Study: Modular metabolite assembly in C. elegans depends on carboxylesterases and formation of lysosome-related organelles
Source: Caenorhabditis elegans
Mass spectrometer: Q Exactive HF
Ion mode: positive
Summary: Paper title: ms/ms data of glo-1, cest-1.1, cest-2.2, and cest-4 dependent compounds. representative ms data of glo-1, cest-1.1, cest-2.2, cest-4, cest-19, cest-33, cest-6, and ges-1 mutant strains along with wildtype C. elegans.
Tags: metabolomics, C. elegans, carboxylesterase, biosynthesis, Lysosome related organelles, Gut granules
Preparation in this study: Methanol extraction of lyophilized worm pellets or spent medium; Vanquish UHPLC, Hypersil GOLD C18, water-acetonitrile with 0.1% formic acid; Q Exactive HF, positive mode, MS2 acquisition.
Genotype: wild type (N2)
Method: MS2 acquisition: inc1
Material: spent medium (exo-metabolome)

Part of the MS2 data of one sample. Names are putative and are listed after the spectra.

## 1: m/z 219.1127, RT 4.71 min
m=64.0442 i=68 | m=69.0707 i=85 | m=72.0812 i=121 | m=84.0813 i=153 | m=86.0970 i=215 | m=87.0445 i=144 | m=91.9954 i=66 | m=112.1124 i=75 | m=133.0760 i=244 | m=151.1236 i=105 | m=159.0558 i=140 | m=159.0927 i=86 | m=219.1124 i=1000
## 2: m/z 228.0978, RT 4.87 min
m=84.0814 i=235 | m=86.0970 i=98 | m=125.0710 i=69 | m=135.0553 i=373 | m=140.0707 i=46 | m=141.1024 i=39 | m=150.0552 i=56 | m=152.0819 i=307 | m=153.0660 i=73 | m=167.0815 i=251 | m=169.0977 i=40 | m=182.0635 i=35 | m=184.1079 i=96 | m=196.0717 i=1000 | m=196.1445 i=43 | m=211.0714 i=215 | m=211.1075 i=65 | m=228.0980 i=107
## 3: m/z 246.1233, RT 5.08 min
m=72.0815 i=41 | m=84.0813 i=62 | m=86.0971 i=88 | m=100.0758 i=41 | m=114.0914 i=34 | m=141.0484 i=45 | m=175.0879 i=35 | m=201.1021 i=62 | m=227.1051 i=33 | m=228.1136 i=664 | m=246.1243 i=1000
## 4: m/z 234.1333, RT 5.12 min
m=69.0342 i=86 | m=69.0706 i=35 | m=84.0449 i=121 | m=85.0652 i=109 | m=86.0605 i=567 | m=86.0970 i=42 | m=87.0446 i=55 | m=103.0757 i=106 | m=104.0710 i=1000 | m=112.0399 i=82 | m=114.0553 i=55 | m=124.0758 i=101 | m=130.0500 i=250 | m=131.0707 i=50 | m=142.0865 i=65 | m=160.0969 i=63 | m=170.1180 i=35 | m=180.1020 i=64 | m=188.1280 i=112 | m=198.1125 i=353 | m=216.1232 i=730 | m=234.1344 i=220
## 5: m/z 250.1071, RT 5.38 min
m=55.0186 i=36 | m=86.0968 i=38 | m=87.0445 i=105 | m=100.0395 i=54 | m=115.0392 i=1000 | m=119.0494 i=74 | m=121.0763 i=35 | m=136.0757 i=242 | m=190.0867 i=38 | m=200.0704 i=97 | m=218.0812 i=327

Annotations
1 (219.1127): Ion formula C12H15N2O2+; adduct and structure open.
Candidates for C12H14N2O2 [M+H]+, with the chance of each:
4-hydroxy-N-(1H-indol-3-yl)butanamide, O=C(CCCO)Nc1c[nH]c2ccccc12 (0.17)
none of these (0.83)
Assigned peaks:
69.0707 C5H9+
72.0812 C4H10N+
84.0813 C5H10N+
87.0445 C4H7O2+
133.0760 C8H9N2+ (loss of C4H6O2)
159.0558 C9H7N2O+ (loss of C3H8O)
159.0927 C10H11N2+ (loss of C2H4O2)
219.1124 C12H15N2O2+ (precursor)
2 (228.0978): Ion formula C9H14N3O4+; adduct and structure open.
Assigned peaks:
84.0814 C5H10N+
86.0970 C5H12N+
125.0710 C6H9N2O+
135.0553 C7H7N2O+ (loss of C2H7NO3)
140.0707 C7H10NO2+ (loss of C2H4N2O2)
150.0552 C8H8NO2+ (loss of CH6N2O2)
152.0819 C7H10N3O+ (loss of C2H4O3)
153.0660 C7H9N2O2+ (loss of C2H5NO2)
167.0815 C8H11N2O2+ (loss of CH3NO2)
169.0977 C8H13N2O2+ (loss of CHNO2)
184.1079 C8H14N3O2+ (loss of CO2)
196.0717 C8H10N3O3+ (loss of CH4O)
211.0714 C9H11N2O4+ (loss of NH3)
228.0980 C9H14N3O4+ (precursor)
3 (246.1233): Tentative composition C13H16N3O2+.
Candidates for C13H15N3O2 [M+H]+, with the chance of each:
2-amino-N-(6-methoxyquinolin-8-yl)propanamide, COc1cc(NC(=O)C(C)N)c2ncccc2c1 (0.30)
none of these (0.70)
Assigned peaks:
72.0815 C4H10N+
84.0813 C5H10N+
86.0971 C5H12N+
100.0758 C5H10NO+
114.0914 C6H12NO+
175.0879 C10H11N2O+ (loss of C3H5NO)
201.1021 C12H13N2O+ (loss of CH3NO)
228.1136 C13H14N3O+ (loss of H2O)
246.1243 C13H16N3O2+ (precursor)
4 (234.1333): [M+H]+ of C10H19NO5. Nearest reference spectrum Hopantenic acid, C(C)(C)(CO)C(O)C(=O)NCCCC(=O)O; the fit is partial, so an isomer is as likely. Compound class: Organic acids and derivatives > Carboxylic acids and derivatives.
Assigned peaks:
69.0342 C4H5O+
69.0706 C5H9+
84.0449 C4H6NO+
85.0652 C5H9O+
86.0605 C4H8NO+
87.0446 C4H7O2+
103.0757 C5H11O2+
104.0710 C4H10NO2+
112.0399 C5H6NO2+
130.0500 C5H8NO3+
131.0707 C6H11O3+
180.1020 C10H14NO2+ (loss of 3 H2O)
198.1125 C10H16NO3+ (loss of 2 H2O)
216.1232 C10H18NO4+ (loss of H2O)
234.1344 C10H20NO5+ (precursor)
5 (250.1071): Ion formula C13H16NO4+; adduct and structure open.
Candidates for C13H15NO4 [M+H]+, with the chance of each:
COC(=O)CCC(=O)NC=Cc1ccc(O)cc1 (in silico) (0.11)
none of these (0.89)
Assigned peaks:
87.0445 C4H7O2+
100.0395 C4H6NO2+
115.0392 C5H7O3+
119.0494 C8H7O+
136.0757 C8H10NO+
200.0704 C12H10NO2+ (loss of CH6O2)
218.0812 C12H12NO3+ (loss of CH4O)
